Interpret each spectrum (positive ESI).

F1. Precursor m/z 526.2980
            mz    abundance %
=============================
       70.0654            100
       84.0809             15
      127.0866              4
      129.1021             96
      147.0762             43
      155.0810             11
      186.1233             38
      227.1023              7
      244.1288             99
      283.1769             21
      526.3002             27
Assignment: The ion is C23H40N7O7+. Class: Polypeptides. It comes off at 1.0 min.

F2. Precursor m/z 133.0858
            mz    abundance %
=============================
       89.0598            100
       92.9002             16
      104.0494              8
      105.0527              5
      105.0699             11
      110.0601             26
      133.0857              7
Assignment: The ion is C6H13O3+. May be an in-source fragment. It comes off at 1.0 min.

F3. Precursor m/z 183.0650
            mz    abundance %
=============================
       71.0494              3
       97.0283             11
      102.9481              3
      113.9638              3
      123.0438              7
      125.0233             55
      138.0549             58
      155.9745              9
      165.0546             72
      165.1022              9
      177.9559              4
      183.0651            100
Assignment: Ion C9H11O4+, likely [M+H]+ of C9H10O4; structure open. It comes off at 1.2 min.

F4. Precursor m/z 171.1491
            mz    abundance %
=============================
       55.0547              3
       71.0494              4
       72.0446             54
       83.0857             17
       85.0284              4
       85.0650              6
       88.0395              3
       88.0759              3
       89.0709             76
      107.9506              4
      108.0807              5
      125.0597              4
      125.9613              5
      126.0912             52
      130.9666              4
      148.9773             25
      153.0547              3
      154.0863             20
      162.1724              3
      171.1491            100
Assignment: Ion C9H19N2O+, likely [M+H]+ of C9H18N2O; structure open. It comes off at 1.3 min.
Possible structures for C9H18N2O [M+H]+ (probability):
  3-Cyclohexyl-1,1-dimethylurea, CN(C)C(=O)NC1CCCCC1 (0.31)
  none of these (0.69)

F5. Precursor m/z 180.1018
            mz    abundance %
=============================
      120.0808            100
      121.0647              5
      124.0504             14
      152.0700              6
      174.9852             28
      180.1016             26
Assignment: Ion C10H14NO2+, likely [M+H]+ of C10H13NO2; structure open. It comes off at 1.3 min.
Possible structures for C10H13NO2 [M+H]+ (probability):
  Methyl l-phenylalaninate, COC(=O)C(N)Cc1ccccc1 (0.39)
  none of these (0.61)

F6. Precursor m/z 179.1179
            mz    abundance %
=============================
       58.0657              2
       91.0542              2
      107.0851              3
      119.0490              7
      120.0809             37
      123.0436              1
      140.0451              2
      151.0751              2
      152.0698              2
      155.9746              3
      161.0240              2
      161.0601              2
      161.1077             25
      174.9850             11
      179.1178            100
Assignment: The ion is C10H15N2O+. It comes off at 1.4 min.

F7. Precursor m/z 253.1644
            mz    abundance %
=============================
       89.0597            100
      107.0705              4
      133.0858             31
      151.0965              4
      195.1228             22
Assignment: Ion C11H25O6+, likely [M+H]+ of C11H24O6; structure open. Class: Organooxygen compounds. It comes off at 1.8 min.
Possible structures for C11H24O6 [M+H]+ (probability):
  CC(CO)OCCOCCOCCOCCO (in silico) (0.11)
  none of these (0.89)

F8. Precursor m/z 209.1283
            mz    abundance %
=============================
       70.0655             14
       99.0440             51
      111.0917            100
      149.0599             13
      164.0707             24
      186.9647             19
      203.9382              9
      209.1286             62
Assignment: The ion is C11H17N2O2+. It comes off at 1.9 min.

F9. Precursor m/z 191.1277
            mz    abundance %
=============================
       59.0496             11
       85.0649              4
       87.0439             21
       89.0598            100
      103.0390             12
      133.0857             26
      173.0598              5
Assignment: The ion is C9H19O4+. It comes off at 1.9 min.
Possible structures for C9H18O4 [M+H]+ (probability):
  2-[2-(2-prop-1-en-2-yloxyethoxy)ethoxy]ethanol, C=C(C)OCCOCCOCCO (0.14)
  2,2-dimethyl-1,3,6,9-tetraoxacycloundecane, CC1(C)OCCOCCOCCO1 (0.12)
  2-methyl-1,4,7,10-tetraoxacyclododecane, CC1COCCOCCOCCO1 (0.04)
  none of these (0.70)

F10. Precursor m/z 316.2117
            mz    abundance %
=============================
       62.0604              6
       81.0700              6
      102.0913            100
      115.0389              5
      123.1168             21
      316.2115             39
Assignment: Ion C16H30NO5+, likely [M+H]+ of C16H29NO5; structure open. Class: Fatty Acyls. It comes off at 2.1 min.
Possible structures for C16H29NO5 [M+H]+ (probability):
  COC(=O)CCC(=O)OCCN1C(C)(C)CC(O)CC1(C)C (0.11)
  CC1(C)CC(OC(=O)CCCC(=O)O)CC(C)(C)N1CCO (in silico) (0.03)
  COC(=O)CCC(=O)OC1CC(C)(C)N(CCO)C(C)(C)C1 (in silico) (0.03)
  none of these (0.83)

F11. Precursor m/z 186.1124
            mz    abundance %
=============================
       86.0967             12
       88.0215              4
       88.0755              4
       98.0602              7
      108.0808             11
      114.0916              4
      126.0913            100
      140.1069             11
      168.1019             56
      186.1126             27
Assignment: The ion is C9H16NO3+. It comes off at 2.1 min.

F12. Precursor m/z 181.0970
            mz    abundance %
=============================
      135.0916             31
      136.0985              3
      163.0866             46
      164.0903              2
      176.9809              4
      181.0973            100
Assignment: The ion is C9H13N2O2+. It comes off at 2.1 min.

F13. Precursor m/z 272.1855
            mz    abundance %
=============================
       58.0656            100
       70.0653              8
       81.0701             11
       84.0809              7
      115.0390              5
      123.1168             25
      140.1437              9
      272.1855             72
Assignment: Ion C14H26NO4+, likely [M+H]+ of C14H25NO4; structure open. It comes off at 2.2 min.
Possible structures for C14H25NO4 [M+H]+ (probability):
  COC(=O)CCC(=O)OC1CC(C)(C)NC(C)(C)C1 (0.25)
  CC1(C)CC(OC(=O)CCCC(=O)O)CC(C)(C)N1 (0.23)
  CC(CC(=O)OC1CC(C)(C)NC(C)(C)C1)C(=O)O (0.04)
  none of these (0.48)

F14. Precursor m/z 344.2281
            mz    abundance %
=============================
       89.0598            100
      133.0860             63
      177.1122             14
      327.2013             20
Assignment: C14H30O8, seen as [M+NH4]+; assigned to heptaethylene glycol, OCCOCCOCCOCCOCCOCCOCCO. It comes off at 2.2 min.
Possible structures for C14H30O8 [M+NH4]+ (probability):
  heptaethylene glycol, OCCOCCOCCOCCOCCOCCOCCO (0.96)
  none of these (0.04)

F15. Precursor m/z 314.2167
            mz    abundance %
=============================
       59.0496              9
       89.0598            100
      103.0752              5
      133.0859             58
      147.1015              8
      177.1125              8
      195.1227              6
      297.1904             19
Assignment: Ion C13H32NO7+, likely [M+NH4]+ of C13H28O7; structure open. Class: Organooxygen compounds. It comes off at 2.3 min.
Possible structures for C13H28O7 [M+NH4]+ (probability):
  hexaethylene glycol monomethyl ether, COCCOCCOCCOCCOCCOCCO (0.30)
  OCCCOCCOCCOCCOCCOCCO (0.25)
  CC(O)COCCOCCOCCOCCOCCO (0.07)
  none of these (0.38)

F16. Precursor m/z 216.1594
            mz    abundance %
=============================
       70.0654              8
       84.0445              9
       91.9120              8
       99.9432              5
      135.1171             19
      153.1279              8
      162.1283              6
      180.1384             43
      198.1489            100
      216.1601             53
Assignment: Ion C11H22NO3+, likely [M+H]+ of C11H21NO3; structure open. It comes off at 2.3 min.

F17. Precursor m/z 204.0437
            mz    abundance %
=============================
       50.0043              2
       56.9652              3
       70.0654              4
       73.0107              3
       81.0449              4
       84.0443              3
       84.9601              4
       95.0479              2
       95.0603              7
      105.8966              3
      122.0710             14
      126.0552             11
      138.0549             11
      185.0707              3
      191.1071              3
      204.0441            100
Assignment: The ion is C6H10N3O3S+. Another ion of the same compound would help confirm this. It comes off at 2.4 min.

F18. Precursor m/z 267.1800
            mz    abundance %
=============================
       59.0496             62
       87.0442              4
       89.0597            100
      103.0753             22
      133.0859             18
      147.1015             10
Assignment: The ion is C12H27O6+. It comes off at 2.4 min.

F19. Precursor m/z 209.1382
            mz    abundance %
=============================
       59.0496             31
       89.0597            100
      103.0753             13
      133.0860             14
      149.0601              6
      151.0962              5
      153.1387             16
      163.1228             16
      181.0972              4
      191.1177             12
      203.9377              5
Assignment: Ion C9H21O5+, likely [M+H]+ of C9H20O5; structure open. It comes off at 2.4 min.
Possible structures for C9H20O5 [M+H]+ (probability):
  COCCOCCOCCOCCO (0.19)
  3-[2-[2-(2-hydroxyethoxy)ethoxy]ethoxy]propan-1-ol, OCCCOCCOCCOCCO (in silico) (0.05)
  2-[2-[2-(2-hydroxyethoxy)ethoxy]ethoxy]propan-1-ol, CC(CO)OCCOCCOCCO (in silico) (0.03)
  none of these (0.73)

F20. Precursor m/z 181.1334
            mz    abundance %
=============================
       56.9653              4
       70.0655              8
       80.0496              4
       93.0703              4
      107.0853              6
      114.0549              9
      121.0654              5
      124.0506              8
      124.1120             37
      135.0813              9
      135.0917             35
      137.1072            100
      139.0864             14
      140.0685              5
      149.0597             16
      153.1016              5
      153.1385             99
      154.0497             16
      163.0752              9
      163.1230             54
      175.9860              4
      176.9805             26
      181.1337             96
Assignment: The ion is C10H17N2O+. It comes off at 2.4 min.

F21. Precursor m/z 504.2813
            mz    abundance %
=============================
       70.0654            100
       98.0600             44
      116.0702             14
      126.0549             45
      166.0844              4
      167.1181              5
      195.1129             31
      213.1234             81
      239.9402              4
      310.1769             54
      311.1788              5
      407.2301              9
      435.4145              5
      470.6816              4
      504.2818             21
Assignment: Ion C25H38N5O6+, likely [M+H]+ of C25H37N5O6; structure open. It comes off at 2.5 min.
Possible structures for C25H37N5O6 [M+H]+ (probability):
  O=C(O)C1CCCN1C(=O)C1CCCN1C(=O)C1CCCN1C(=O)C1CCCN1C(=O)C1CCCN1 (0.54)
  none of these (0.46)

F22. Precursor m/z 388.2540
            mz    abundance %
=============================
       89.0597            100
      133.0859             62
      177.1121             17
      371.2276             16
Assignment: C16H34O9, seen as [M+NH4]+; assigned to Octaethylene glycol, OCCOCCOCCOCCOCCOCCOCCOCCO. It comes off at 2.5 min.
Possible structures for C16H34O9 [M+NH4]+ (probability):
  Octaethylene glycol, OCCOCCOCCOCCOCCOCCOCCOCCO (0.90)
  none of these (0.10)

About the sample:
Source: Homo sapiens
Acquired on: Q Exactive
Preparation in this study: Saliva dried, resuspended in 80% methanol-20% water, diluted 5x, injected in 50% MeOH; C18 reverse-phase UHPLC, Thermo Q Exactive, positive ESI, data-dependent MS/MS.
Run details: time: 12:00 h; material: saliva; extract: 80% methanol
Title: SEED - Saliva Dataset
Keywords: saliva, human, SEED
